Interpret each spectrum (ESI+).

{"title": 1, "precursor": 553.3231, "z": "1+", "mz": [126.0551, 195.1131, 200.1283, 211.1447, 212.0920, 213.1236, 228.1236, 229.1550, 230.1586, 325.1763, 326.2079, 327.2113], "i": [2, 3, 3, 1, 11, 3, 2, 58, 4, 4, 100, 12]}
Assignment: Likely formula C27H44N4O8 ([M+H]+, ion C27H45N4O8+). RT 4.4 min.
Peaks:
- m/z 212.0920 C10H14NO4+
- m/z 229.1550 C11H21N2O3+
- m/z 326.2079 C16H28N3O4+

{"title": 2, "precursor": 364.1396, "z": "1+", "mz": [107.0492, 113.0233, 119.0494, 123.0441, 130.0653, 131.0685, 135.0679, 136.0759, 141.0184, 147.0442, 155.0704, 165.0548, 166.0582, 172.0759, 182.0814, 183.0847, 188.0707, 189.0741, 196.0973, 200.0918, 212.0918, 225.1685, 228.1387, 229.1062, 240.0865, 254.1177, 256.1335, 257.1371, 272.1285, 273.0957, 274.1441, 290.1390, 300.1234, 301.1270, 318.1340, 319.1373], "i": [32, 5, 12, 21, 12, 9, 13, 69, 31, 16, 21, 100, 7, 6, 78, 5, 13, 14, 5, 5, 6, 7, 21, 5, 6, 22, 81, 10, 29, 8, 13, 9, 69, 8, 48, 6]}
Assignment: The ion is C18H22NO7+. RT 4.4 min.
Peaks:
- m/z 107.0492 C7H7O+
- m/z 113.0233 C5H5O3+
- m/z 119.0494 C8H7O+
- m/z 123.0441 C7H7O2+
- m/z 130.0653 C9H8N+
- m/z 135.0679 C8H9NO+•
- m/z 136.0759 C8H10NO+
- m/z 141.0184 C6H5O4+
- m/z 147.0442 C9H7O2+
- m/z 155.0704 C8H11O3+
- m/z 165.0548 C9H9O3+
- m/z 172.0759 C11H10NO+
- m/z 182.0814 C9H12NO3+
- m/z 188.0707 C11H10NO2+
- m/z 196.0973 C10H14NO3+
- m/z 200.0918 C9H14NO4+
- m/z 212.0918 C10H14NO4+
- m/z 228.1387 C15H18NO+
- m/z 240.0865 C11H14NO5+
- m/z 254.1177 C16H16NO2+
- m/z 256.1335 C16H18NO2+
- m/z 272.1285 C16H18NO3+ (loss of C2H4O4)
- m/z 274.1441 C16H20NO3+ (loss of C2H2O4)
- m/z 290.1390 C16H20NO4+ (loss of C2H2O3)
- m/z 300.1234 C17H18NO4+ (loss of CH2O2 + H2O)
- m/z 318.1340 C17H20NO5+ (loss of CH2O2)

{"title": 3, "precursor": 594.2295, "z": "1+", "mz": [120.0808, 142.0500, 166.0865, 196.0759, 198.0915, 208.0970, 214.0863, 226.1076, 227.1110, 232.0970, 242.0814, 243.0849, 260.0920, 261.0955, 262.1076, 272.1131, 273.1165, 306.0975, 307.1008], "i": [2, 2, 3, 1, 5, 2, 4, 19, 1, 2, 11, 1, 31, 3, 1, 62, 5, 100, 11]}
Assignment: No confident match or formula. RT 4.3 min.

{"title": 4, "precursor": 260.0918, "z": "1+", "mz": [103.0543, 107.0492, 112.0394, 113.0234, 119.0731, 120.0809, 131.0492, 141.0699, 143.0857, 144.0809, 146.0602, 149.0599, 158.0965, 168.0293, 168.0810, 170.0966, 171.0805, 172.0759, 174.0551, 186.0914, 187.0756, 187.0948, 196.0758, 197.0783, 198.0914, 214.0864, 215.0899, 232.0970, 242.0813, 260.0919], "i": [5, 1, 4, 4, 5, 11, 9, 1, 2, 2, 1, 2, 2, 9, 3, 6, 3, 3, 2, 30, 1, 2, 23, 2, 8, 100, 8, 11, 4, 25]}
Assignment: The ion is C14H14NO4+. RT 4.3 min.
Peaks:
- m/z 103.0543 C8H7+
- m/z 120.0809 C8H10N+
- m/z 131.0492 C9H7O+
- m/z 168.0293 C7H6NO4+ (loss of C7H8)
- m/z 170.0966 C12H12N+ (loss of C2H2O4)
- m/z 186.0914 C12H12NO+ (loss of C2H2O3)
- m/z 196.0758 C13H10NO+ (loss of CH2O2 + H2O)
- m/z 198.0914 C13H12NO+ (loss of CH2O3)
- m/z 214.0864 C13H12NO2+ (loss of CH2O2)
- m/z 232.0970 C13H14NO3+ (loss of CO)
- m/z 260.0919 precursor

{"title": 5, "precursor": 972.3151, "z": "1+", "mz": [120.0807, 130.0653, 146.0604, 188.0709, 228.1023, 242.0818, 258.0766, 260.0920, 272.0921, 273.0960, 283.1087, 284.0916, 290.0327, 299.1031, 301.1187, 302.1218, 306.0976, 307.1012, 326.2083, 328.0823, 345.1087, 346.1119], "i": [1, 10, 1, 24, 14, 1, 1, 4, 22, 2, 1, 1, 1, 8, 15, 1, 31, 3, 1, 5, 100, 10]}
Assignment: Unassigned. RT 4.3 min.

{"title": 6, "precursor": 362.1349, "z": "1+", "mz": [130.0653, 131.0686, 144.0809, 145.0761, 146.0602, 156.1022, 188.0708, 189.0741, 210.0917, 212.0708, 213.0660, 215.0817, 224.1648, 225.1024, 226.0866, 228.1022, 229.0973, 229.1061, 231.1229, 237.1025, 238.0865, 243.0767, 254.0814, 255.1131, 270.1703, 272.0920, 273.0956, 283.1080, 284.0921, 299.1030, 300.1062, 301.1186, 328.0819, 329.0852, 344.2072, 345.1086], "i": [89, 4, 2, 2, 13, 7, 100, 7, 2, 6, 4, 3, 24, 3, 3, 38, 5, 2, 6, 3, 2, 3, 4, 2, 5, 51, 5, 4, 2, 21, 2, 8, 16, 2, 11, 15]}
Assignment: The ion is C17H20N3O6+. RT 4.3 min.
Peaks:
- m/z 130.0653 C9H8N+
- m/z 146.0602 C9H8NO+
- m/z 156.1022 C8H14NO2+
- m/z 188.0708 C11H10NO2+
- m/z 212.0708 C13H10NO2+
- m/z 213.0660 C12H9N2O2+
- m/z 228.1022 C14H14NO2+
- m/z 229.0973 C13H13N2O2+
- m/z 272.0920 C15H14NO4+ (loss of C2H6N2O2)
- m/z 299.1030 C16H15N2O4+ (loss of CH5NO2)
- m/z 301.1186 C16H17N2O4+ (loss of CH3NO2)
- m/z 345.1086 C17H17N2O6+ (loss of NH3)

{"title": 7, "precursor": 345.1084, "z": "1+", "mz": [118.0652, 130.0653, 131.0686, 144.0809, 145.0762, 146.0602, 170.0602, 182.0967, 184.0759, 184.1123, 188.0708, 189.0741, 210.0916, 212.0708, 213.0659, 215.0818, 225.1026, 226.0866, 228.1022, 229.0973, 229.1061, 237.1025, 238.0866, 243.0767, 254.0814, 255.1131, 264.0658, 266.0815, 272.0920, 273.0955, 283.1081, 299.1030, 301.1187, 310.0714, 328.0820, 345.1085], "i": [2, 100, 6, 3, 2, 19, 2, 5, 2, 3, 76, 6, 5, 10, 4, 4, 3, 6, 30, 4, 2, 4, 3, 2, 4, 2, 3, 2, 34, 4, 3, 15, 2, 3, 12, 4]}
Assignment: The ion is C17H17N2O6+. RT 4.3 min.
Peaks:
- m/z 130.0653 C9H8N+
- m/z 146.0602 C9H8NO+
- m/z 182.0967 C13H12N+
- m/z 188.0708 C11H10NO2+
- m/z 210.0916 C14H12NO+
- m/z 212.0708 C13H10NO2+
- m/z 213.0659 C12H9N2O2+
- m/z 215.0818 C12H11N2O2+
- m/z 226.0866 C14H12NO2+
- m/z 228.1022 C14H14NO2+
- m/z 254.0814 C15H12NO3+ (loss of C2H5NO3)
- m/z 272.0920 C15H14NO4+ (loss of C2H3NO2)
- m/z 299.1030 C16H15N2O4+ (loss of CH2O2)
- m/z 328.0820 C17H14NO6+ (loss of NH3)
- m/z 345.1085 precursor

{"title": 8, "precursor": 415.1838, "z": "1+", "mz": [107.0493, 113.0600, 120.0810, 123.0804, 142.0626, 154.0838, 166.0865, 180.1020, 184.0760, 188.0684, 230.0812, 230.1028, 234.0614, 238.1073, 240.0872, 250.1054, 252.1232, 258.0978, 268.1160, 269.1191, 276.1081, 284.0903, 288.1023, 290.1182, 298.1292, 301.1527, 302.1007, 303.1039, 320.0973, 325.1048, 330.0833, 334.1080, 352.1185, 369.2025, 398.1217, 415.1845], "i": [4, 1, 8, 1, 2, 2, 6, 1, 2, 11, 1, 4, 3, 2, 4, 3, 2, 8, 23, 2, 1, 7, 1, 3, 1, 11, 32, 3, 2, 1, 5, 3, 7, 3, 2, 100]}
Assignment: Likely formula C20H28N2O6 ([M+Na]+, ion C20H28N2NaO6+). RT 4.3 min.
Peaks:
- m/z 107.0493 C7H7O+
- m/z 113.0600 C6H9O2+
- m/z 120.0810 C8H10N+
- m/z 123.0804 C8H11O+
- m/z 142.0626 C8H9NNa+
- m/z 154.0838 C6H13NNaO2+
- m/z 166.0865 C9H12NO2+
- m/z 180.1020 C10H14NO2+
- m/z 184.0760 C12H10NO+
- m/z 188.0684 C9H11NNaO2+
- m/z 230.0812 C13H12NO3+
- m/z 230.1028 C10H16NO5+
- m/z 238.1073 C12H16NO4+
- m/z 240.0872 C11H14NO5+
- m/z 250.1054 C11H17NNaO4+
- m/z 252.1232 C13H18NO4+
- m/z 258.0978 C11H16NO6+
- m/z 268.1160 C11H19NNaO5+
- m/z 284.0903 C14H15NNaO4+
- m/z 288.1023 C19H14NO2+
- m/z 290.1182 C19H16NO2+
- m/z 298.1292 C14H20NO6+
- m/z 301.1527 C15H22N2NaO3+
- m/z 302.1007 C14H17NNaO5+
- m/z 325.1048 C17H18NaO5+ (loss of C3H10N2O)
- m/z 330.0833 C14H15N2NaO6+•
- m/z 415.1845 precursor

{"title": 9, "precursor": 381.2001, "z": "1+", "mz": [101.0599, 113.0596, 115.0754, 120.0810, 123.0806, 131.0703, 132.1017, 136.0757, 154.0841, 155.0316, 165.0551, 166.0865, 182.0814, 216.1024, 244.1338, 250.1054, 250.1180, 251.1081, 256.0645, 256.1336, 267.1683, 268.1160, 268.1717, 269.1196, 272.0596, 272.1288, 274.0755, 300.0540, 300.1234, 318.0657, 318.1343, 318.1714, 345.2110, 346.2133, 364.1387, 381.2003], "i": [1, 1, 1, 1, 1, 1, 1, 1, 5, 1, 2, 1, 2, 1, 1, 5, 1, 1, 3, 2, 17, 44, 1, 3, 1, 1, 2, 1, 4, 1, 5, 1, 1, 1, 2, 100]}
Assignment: Likely formula C17H30N2O6 ([M+Na]+, ion C17H30N2NaO6+). Likely class: Carboxylic acids and derivatives. RT 4.4 min.
Peaks:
- m/z 154.0841 C6H13NNaO2+
- m/z 165.0551 C9H9O3+
- m/z 182.0814 C9H12NO3+
- m/z 250.1054 C11H17NNaO4+
- m/z 256.1336 C16H18NO2+
- m/z 267.1683 C12H24N2NaO3+
- m/z 268.1160 C11H19NNaO5+
- m/z 381.2003 precursor

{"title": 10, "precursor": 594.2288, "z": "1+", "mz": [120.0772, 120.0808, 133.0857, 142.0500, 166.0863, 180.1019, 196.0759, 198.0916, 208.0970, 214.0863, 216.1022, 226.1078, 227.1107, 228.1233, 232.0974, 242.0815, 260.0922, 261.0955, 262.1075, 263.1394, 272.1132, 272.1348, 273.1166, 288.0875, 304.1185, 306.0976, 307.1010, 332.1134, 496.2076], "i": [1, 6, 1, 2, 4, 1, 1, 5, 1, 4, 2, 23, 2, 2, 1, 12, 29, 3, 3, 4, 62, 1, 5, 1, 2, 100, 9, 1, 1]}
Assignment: No annotation. RT 4.4 min.

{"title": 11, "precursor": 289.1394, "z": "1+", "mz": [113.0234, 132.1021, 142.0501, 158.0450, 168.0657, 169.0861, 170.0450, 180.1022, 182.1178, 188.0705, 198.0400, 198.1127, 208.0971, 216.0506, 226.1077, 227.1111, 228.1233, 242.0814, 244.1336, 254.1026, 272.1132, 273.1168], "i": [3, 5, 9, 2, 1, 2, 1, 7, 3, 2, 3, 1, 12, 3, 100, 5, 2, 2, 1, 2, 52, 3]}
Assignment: The ion is C12H21N2O6+. RT 4.3 min.
Peaks:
- m/z 132.1021 C6H14NO2+
- m/z 142.0501 C6H8NO3+
- m/z 180.1022 C10H14NO2+
- m/z 208.0971 C11H14NO3+ (loss of CH7NO3)
- m/z 226.1077 C11H16NO4+ (loss of CH5NO2)
- m/z 272.1132 C12H18NO6+ (loss of NH3)

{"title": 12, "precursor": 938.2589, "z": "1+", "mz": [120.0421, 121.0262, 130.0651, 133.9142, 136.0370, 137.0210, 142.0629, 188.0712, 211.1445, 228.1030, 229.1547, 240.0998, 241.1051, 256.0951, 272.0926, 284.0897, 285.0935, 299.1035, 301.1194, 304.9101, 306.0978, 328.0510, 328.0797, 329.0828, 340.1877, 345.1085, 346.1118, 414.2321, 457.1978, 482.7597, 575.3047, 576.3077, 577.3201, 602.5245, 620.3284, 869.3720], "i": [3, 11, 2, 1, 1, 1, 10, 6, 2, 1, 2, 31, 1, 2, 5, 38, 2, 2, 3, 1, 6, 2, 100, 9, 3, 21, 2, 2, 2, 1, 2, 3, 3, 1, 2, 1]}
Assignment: No confident match or formula. RT 4.3 min.

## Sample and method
Sample origin: Bradyrhizobium sp. CF659
Instrument: Q Exactive
Preparation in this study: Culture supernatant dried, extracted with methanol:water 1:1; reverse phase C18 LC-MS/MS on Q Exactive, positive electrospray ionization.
Sample: extract: methanol-water (1:1); strain: Bradyrhizobium sp. CF659; material: culture supernatant; method: C18 reverse phase, positive mode, Q Exactive; medium: R2A
Data set: Populus trees 153 microbial isolates
